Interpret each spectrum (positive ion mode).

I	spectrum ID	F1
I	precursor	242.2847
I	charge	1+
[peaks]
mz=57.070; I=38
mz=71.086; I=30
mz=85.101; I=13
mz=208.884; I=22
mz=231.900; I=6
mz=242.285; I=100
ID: Fragments: 71.086 C5H11+, 57.070 C4H9+. Composition C16H36N+; not identified further. Estimated probability 1.00. Retention 7.9 min.

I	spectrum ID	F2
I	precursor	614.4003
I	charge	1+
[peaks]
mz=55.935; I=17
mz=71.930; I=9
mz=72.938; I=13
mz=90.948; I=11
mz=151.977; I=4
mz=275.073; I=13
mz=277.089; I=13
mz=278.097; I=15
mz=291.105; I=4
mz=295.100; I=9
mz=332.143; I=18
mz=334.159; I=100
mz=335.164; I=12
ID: Not annotated. Retention 7.9 min.

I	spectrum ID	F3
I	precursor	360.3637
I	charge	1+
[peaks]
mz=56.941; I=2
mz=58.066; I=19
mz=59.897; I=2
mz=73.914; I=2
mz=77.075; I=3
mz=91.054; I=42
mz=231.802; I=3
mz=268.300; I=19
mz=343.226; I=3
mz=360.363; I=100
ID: Assigned ions: 268.300 C18H38N+, 91.054 C7H7+, 58.066 C3H8N+. Cetalkonium, CCCCCCCCCCCCCCCC[N+](C)(C)Cc1ccccc1 or a close isomer (C25H46N, [M]+). Estimated probability 0.96. Retention 7.7 min.
Structure candidates for C25H46N [M]+, most likely first: Cetalkonium, CCCCCCCCCCCCCCCC[N+](C)(C)Cc1ccccc1: 96% | other: 4%

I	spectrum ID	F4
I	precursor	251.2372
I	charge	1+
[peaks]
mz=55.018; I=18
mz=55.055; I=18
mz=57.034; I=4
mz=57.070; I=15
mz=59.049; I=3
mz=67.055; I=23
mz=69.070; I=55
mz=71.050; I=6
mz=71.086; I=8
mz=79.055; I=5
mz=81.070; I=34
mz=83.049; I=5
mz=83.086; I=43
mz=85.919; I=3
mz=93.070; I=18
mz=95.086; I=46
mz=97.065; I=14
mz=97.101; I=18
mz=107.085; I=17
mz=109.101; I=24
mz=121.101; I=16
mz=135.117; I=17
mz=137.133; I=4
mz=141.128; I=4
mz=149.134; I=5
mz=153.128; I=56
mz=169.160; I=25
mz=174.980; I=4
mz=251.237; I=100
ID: Peaks explained: 153.128 C10H17O+, 69.070 C5H9+. Composition C17H31O+; not identified further. Estimated probability 1.00. Retention 7.9 min.

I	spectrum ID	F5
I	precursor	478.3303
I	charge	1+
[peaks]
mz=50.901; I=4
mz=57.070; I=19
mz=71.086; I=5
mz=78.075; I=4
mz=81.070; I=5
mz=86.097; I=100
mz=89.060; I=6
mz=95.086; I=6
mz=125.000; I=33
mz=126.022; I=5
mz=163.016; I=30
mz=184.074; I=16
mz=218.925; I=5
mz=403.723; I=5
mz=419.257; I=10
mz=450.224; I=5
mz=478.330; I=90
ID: Fragment formulas: 125.000 C2H6O4P+, 86.097 C5H12N+. Composition C24H49NO6P+; not identified further. Likely class: Glycerophospholipids. Estimated probability 1.00. Retention 7.8 min.

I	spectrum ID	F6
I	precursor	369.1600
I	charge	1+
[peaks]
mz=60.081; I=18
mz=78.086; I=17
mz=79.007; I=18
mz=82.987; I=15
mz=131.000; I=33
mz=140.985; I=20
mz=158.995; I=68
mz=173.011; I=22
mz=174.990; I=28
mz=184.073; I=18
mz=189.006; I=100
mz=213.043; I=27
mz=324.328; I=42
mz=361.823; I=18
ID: Unknown. Retention 8.3 min.

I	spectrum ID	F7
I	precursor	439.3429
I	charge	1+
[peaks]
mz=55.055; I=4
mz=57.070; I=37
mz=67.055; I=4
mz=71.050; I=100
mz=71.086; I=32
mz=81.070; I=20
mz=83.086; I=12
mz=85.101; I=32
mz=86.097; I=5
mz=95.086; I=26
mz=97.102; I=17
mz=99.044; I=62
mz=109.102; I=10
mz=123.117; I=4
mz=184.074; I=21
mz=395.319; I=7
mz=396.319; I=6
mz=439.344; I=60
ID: Main product ions: 99.044 C5H7O2+, 71.086 C5H11+, 71.050 C4H7O+, 57.070 C4H9+. Composition C26H47O5+; not identified further. Estimated probability 0.97. Retention 7.7 min.

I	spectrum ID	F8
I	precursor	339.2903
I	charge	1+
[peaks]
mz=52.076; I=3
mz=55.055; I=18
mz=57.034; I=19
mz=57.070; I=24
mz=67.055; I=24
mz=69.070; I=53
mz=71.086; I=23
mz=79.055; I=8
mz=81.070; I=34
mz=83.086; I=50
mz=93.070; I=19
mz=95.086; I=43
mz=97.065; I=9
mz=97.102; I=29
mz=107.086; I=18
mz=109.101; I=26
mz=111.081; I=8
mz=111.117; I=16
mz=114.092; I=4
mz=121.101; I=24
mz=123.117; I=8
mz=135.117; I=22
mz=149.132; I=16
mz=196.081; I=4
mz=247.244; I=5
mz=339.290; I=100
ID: Fragment formulas: 95.086 C7H11+, 83.086 C6H11+, 69.070 C5H9+. Ion C21H39O3+, likely [M+H-H2O]+ of C21H40O4; structure open. Estimated probability 0.98. Retention 7.7 min.

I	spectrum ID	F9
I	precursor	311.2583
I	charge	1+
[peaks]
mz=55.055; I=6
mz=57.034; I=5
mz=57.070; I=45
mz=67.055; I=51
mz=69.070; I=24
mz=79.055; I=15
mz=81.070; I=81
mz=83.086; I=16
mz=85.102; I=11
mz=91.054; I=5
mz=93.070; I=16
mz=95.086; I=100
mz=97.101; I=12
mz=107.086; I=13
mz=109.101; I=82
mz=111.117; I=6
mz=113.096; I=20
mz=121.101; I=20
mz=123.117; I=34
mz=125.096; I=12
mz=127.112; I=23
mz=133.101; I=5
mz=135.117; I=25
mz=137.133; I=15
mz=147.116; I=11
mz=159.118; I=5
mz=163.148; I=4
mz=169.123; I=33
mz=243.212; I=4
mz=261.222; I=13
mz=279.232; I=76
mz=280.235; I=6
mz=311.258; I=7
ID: Peaks explained: 279.232 C18H31O2+, 109.101 C8H13+, 95.086 C7H11+, 81.070 C6H9+. Composition C19H35O3+; not identified further. Estimated probability 1.00. Retention 7.8 min.

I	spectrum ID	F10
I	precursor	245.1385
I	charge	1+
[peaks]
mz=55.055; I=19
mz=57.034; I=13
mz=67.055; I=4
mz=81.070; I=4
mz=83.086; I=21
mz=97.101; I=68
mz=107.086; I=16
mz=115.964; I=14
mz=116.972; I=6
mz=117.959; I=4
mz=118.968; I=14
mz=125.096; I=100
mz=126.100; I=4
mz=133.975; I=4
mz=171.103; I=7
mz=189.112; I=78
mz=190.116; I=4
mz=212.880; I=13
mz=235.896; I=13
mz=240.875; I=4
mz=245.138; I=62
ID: Fragments: 189.112 C9H17O4+, 125.096 C8H13O+, 107.086 C8H11+, 97.101 C7H13+, 83.086 C6H11+, 55.055 C4H7+. Composition C12H21O5+; not identified further. Estimated probability 1.00. Retention 8.4 min.

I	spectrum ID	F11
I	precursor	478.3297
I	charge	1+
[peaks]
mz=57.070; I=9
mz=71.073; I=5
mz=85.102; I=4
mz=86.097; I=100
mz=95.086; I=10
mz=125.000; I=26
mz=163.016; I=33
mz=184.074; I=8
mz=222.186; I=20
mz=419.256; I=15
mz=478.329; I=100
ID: Fragment formulas: 222.186 C14H24NO+, 163.016 C5H8O4P+, 125.000 C2H6O4P+, 86.097 C5H12N+. Composition C24H49NO6P+; not identified further. Likely class: Glycerophospholipids. Estimated probability 1.00. Retention 8.3 min.

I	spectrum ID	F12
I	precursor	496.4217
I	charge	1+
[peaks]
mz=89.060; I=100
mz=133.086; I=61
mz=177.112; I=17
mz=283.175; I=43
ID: Ion C26H58NO7+, likely [M+NH4]+ of C26H54O7; structure open. Estimated probability 0.92. Retention 7.8 min.
Structure candidates for C26H54O7 [M+NH4]+, most likely first: 3,6,9,12,15,18-Hexaoxadotriacontan-1-ol, CCCCCCCCCCCCCCOCCOCCOCCOCCOCCOCCO: 30% | CCCCCCCCCCCCC(C)OCCOCCOCCOCCOCCOCCO (in silico): 7% | other: 63%

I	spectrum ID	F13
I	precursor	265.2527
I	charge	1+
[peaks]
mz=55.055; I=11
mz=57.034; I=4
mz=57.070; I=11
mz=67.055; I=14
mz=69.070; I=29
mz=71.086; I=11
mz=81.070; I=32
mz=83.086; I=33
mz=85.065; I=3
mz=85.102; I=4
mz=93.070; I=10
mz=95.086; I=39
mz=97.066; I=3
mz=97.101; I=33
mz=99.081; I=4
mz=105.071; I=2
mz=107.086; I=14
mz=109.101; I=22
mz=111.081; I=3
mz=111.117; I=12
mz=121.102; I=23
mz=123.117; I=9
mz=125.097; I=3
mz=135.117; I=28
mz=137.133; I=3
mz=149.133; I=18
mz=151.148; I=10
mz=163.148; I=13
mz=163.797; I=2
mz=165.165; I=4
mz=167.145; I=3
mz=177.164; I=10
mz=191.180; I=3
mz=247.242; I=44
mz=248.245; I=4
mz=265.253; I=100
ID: Assigned ions: 247.242 C18H31+, 95.086 C7H11+. Composition C18H33O+; not identified further. Estimated probability 1.00. Retention 8.4 min.

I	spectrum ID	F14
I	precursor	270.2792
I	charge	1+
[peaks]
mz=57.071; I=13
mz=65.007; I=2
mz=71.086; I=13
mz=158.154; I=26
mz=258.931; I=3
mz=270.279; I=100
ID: Fragment formulas: 158.154 C9H20NO+, 71.086 C5H11+, 57.071 C4H9+. Ion C17H36NO+, likely [M+H]+ of C17H35NO; structure open. Estimated probability 0.97. Retention 7.9 min.
Structure candidates for C17H35NO [M+H]+, most likely first: N,N-bis(2-ethylhexyl)formamide, CCCCC(CC)CN(C=O)CC(CC)CCCC: 28% | N,N-dioctylformamide, CCCCCCCCN(C=O)CCCCCCCC: 6% | N-octylnonanamide, CCCCCCCCNC(=O)CCCCCCCC: 4% | other: 62%

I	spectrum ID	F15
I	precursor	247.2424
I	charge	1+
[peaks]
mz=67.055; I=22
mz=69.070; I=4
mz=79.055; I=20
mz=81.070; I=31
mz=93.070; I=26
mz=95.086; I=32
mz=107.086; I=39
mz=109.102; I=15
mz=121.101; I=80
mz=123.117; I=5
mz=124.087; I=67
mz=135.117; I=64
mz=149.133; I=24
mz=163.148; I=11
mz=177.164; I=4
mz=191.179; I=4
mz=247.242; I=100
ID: Peaks explained: 135.117 C10H15+, 121.101 C9H13+. Composition C18H31+; not identified further. Estimated probability 1.00. Retention 7.8 min.

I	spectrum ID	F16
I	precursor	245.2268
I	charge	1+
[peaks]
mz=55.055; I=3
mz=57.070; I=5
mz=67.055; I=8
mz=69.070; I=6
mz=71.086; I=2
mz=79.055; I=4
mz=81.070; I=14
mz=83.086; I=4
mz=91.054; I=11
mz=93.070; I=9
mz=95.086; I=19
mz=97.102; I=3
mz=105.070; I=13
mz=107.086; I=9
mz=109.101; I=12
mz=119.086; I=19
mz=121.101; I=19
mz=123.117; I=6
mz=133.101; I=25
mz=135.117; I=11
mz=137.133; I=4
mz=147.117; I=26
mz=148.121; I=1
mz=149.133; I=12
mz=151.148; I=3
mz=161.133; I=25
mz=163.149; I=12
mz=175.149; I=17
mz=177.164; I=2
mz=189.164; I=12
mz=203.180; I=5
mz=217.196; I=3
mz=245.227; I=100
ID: Peaks explained: 161.133 C12H17+, 147.117 C11H15+, 133.101 C10H13+, 119.086 C9H11+. Composition C18H29+; not identified further. Estimated probability 1.00. Retention 7.9 min.

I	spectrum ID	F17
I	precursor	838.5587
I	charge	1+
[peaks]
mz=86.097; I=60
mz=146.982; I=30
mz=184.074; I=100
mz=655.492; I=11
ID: Fragment formulas: 184.074 C5H15NO4P+, 86.097 C5H12N+. Composition C46H81NO10P+; not identified further. Estimated probability 0.97. Retention 8.3 min.

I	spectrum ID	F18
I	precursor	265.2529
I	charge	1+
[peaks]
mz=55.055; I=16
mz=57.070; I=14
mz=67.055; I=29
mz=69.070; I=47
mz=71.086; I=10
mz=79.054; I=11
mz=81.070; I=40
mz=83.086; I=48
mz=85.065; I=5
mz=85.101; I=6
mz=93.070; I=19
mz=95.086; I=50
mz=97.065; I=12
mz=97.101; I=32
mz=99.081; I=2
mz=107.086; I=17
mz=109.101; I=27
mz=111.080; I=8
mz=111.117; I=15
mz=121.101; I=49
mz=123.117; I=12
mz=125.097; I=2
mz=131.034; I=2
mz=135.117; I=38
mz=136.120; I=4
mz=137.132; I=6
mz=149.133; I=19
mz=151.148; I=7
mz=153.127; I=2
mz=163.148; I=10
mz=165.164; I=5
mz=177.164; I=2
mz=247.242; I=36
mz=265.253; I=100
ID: Main product ions: 121.101 C9H13+, 95.086 C7H11+, 83.086 C6H11+, 69.070 C5H9+. Composition C18H33O+; not identified further. Estimated probability 1.00. Retention 7.8 min.

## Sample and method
Source: Mus musculus
MS platform: Q Exactive
Study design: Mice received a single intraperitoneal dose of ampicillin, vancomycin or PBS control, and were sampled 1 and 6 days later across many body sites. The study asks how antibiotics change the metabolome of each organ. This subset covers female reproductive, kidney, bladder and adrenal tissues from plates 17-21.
Run details: method: C18 reverse phase, positive ESI, Q Exactive; extract: methanol-water (1:1); material: ovary; sex: female
Title: ABX 3D Mouse Plates 17-21
Tags: Antibiotics, mouse models
